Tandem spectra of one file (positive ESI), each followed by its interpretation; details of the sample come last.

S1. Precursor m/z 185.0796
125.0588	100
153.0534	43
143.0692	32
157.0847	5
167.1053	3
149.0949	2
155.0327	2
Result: The ion is C9H13O4+. It comes off at 4.6 min.
Fragment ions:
- 157.0847 = C8H13O3+ loss of CO
- 153.0534 = C8H9O3+ loss of CH4O
- 143.0692 = C7H11O3+ loss of C2H2O
- 125.0588 = C7H9O2+ loss of C2H4O2

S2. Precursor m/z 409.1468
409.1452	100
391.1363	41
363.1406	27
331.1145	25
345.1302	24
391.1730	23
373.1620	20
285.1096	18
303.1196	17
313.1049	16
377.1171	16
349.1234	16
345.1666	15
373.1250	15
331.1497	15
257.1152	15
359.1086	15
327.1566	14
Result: The ion is C20H25O9+. It comes off at 4.6 min.
Fragment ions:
- 409.1452 = C20H25O9+ (precursor)
- 391.1363 = C20H23O8+ loss of H2O
- 373.1250 = C20H21O7+ loss of 2 H2O
- 363.1406 = C19H23O7+ loss of CH2O2
- 359.1086 = C19H19O7+ loss of CH6O2
- 345.1302 = C19H21O6+ loss of CH2O2 + H2O
- 331.1145 = C18H19O6+ loss of C2H6O3
- 313.1049 = C18H17O5+ loss of C2H8O4
- 303.1196 = C17H19O5+ loss of C3H6O4
- 285.1096 = C17H17O4+ loss of C3H8O5
- 257.1152 = C16H17O3+ loss of C4H8O6

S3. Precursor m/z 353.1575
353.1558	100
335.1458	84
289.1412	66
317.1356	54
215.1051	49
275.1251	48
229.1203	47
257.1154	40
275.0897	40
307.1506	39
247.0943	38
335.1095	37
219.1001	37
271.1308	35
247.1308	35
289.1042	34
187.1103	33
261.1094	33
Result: Ion C18H25O7+, likely [M+H]+ of C18H24O7; structure open. It comes off at 4.6 min.
Fragment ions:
- 353.1558 = C18H25O7+ (precursor)
- 335.1458 = C18H23O6+ loss of H2O
- 317.1356 = C18H21O5+ loss of 2 H2O
- 289.1412 = C17H21O4+ loss of CH2O2 + H2O
- 289.1042 = C16H17O5+ loss of C2H8O2
- 275.1251 = C16H19O4+ loss of C2H6O3
- 275.0897 = C15H15O5+ loss of C3H10O2
- 271.1308 = C17H19O3+ loss of CH6O4
- 261.1094 = C15H17O4+ loss of C3H8O3
- 257.1154 = C16H17O3+ loss of C2H8O4
- 247.1308 = C15H19O3+ loss of C3H6O4
- 247.0943 = C14H15O4+ loss of C4H10O3
- 229.1203 = C15H17O2+ loss of C3H8O5
- 219.1001 = C13H15O3+ loss of C5H10O4
- 215.1051 = C14H15O2+ loss of C4H10O5
- 187.1103 = C13H15O+ loss of C5H10O6

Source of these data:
Listed for the study as a whole: Synechococcus, environmental samples
Acquired on: Orbitrap Fusion
Preparation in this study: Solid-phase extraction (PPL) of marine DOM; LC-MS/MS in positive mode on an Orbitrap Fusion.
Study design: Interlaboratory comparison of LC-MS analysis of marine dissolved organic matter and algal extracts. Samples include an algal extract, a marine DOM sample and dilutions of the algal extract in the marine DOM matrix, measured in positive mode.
Method: positive mode MS2, Orbitrap Fusion
Material: marine DOM (PPL extract)
Title: DOM Interlab-LCMS 2021 - lab20
Repository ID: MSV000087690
